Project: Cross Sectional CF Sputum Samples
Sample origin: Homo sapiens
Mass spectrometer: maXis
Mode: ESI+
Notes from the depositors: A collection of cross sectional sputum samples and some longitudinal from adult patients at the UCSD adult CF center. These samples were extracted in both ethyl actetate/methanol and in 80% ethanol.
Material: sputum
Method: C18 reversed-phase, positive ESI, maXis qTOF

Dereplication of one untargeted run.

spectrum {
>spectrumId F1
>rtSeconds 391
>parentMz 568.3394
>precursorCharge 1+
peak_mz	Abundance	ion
91.0567	0.148
93.0727	0.141
104.1076	0.285	C5H14NO+
124.9992	0.157	C2H6O4P+
155.0809	0.144
178.1187	0.134
183.8577	0.141
184.0727	1.000
185.0820	0.160	C9H13O4+
207.9978	0.255
233.0669	0.123
258.1344	0.132
292.1406	0.174
298.9447	0.118
303.1077	0.127
363.3006	0.146	C20H44O3P+
377.1734	0.123	C17H30O7P+
507.2585	0.444
}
Fragments are those of a lysophosphatidylcholine. Mass fits LPC 22:6, C30H50NO7P, as [M+H]+.

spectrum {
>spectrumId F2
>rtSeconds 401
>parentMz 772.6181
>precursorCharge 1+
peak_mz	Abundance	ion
86.0956	0.074	C5H12N+
106.9651	0.067
120.0984	0.066
177.1492	0.074	C9H21O3+
184.0727	1.000
185.0790	0.071
256.0977	0.078
285.1901	0.064
330.2923	0.061
334.9075	0.069
360.1477	0.061
496.3498	0.061
498.2635	0.119
518.3203	0.158	C26H49NO7P+
520.2595	0.061
529.8412	0.063
587.3342	0.071
772.6176	0.172	C44H87NO7P+ precursor
}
ether phosphatidylcholine; PC O-36:2; C44H86NO7P; [M+H]+.

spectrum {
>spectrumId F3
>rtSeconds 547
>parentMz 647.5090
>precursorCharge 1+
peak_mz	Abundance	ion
107.9544	0.101
124.9969	0.107
125.0236	0.124	C6H5O3+
147.0458	0.103
162.0471	0.117
164.0855	0.128
184.0727	1.000
185.0695	0.107	C4H14N2O4P+
192.1133	0.111	C12H16O2+•
201.0823	0.105
218.9187	0.134
264.2646	0.109
266.1099	0.117
415.2527	0.109
462.1228	0.107
503.3799	0.134
585.4188	0.126
608.3412	0.105
}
Lipid: SM 30:1;O2 (C35H71N2O6P, [M+H]+). Only the total of carbons and double bonds is known.

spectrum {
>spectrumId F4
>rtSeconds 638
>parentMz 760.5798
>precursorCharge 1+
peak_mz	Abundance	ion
62.9857	0.105
90.9736	0.108
184.0737	1.000
216.9131	0.107
220.9565	0.114
226.9418	0.108
239.0880	0.136
262.9485	0.127
297.1031	0.125
303.1505	0.121
330.1382	0.127
335.3890	0.112
344.7811	0.132
426.0458	0.116
427.3352	0.110	C25H48O3P+
439.2815	0.118	C21H44O7P+
475.2759	0.112
679.5083	0.108	C40H72O6P+ (C2H11NO2 lost)
}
Lipid: PC 34:1 (C42H82NO8P, [M+H]+). Sum composition; the individual chains are not resolved.

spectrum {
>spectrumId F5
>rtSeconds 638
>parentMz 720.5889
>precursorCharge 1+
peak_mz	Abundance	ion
81.0659	0.105
107.0848	0.134	C8H11+
121.1002	0.119	C9H13+
135.0438	0.109	C8H7O2+
147.0077	0.103
184.0735	1.000
185.0755	0.116
211.1452	0.107	C9H24O3P+
221.0718	0.103
267.0876	0.134
285.1043	0.109
302.0163	0.111
361.2739	0.506	C23H37O3+
435.2036	0.103
594.1440	0.111
661.4362	0.102
666.4919	0.105
720.5952	0.132	C40H83NO7P+ precursor
}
Lipid: PC O-32:0 (C40H82NO7P, [M+H]+).

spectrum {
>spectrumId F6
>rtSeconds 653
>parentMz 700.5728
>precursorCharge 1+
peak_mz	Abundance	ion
78.8968	0.123
110.8486	0.120
131.0379	0.106
165.1083	0.114
184.0727	0.625
221.1421	0.111	C13H19NO2+•
239.2331	0.168
252.2652	0.148
264.2684	1.000	C18H34N+
265.2692	0.419
272.1004	0.114
272.1463	0.131
282.2769	0.455
339.2839	0.150
502.4945	0.146	C34H64NO+
504.5237	0.120
520.5081	0.276	C34H66NO2+
683.5620	0.142
}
Fragments are those of a hexosylceramide. Mass fits HexCer 18:1;O2/16:0, C40H77NO8, as [M+H]+.

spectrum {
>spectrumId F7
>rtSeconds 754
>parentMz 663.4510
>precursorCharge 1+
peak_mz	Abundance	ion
158.9648	0.124
177.0648	0.127
192.0446	0.100
216.9219	0.283
233.0270	0.100
389.2493	0.101
390.8025	0.121
410.7728	0.103
439.2026	0.227	C26H32O4P+
495.2657	1.000	C30H40O4P+
496.2666	0.213
551.3259	0.547	C34H48O4P+
552.3337	0.237	C34H49O4P+•
553.3313	0.163
607.3883	0.362	C38H56O4P+ (C4H8 lost)
608.3995	0.200	C38H57O4P+•
609.5486	0.106
663.4534	0.235	C42H64O4P+ precursor
}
Ion formula C42H64O4P+; adduct and structure open. Likely class: Organic phosphoric acids and derivatives. (p = 0.99).
Structure candidates for C42H63O4P [M+H]+, most likely first: Tris(2,4-di-tert-butylphenyl)phosphate, CC(C)(C)c1ccc(OP(=O)(Oc2ccc(C(C)(C)C)cc2C(C)(C)C)Oc2ccc(C(C)(C)C)cc2C(C)(C)C)c(C(C)(C)C)c1 0.19; tris(2,6-ditert-butylphenyl) phosphate, CC(C)(C)c1cccc(C(C)(C)C)c1OP(=O)(Oc1c(C(C)(C)C)cccc1C(C)(C)C)Oc1c(C(C)(C)C)cccc1C(C)(C)C 0.05; none of these 0.76

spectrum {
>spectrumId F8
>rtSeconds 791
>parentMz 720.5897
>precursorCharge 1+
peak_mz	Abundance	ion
93.0731	0.082
102.0699	0.074
121.1008	0.127	C9H13+
145.1024	0.080
158.9648	0.106
162.0575	0.059
184.0730	1.000
185.0736	0.176
216.9191	0.142
226.9499	0.065
243.9379	0.074
291.8698	0.079
298.0321	0.071
340.7764	0.061
353.8947	0.069
380.9987	0.062
385.7395	0.063
386.8765	0.063
}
Lipid: PC O-32:0 (C40H82NO7P, [M+H]+).

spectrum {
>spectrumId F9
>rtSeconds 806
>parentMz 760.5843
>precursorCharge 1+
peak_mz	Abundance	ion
44.9909	0.120
86.0956	0.111	C5H12N+
184.0718	1.000
185.1488	0.154
199.1756	0.113
213.0989	0.111	C10H15NO4+•
246.1033	0.154
313.0908	0.129
339.2765	0.108
570.6651	0.113
576.6834	0.145
615.5535	0.138
652.5888	0.127	C40H78NO5+
680.6004	0.124
690.4009	0.111
695.6183	0.141
706.3077	0.175
726.3657	0.111
}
phosphatidylcholine; PC 34:1; C42H82NO8P; [M+H]+. Sum composition; the individual chains are not resolved.
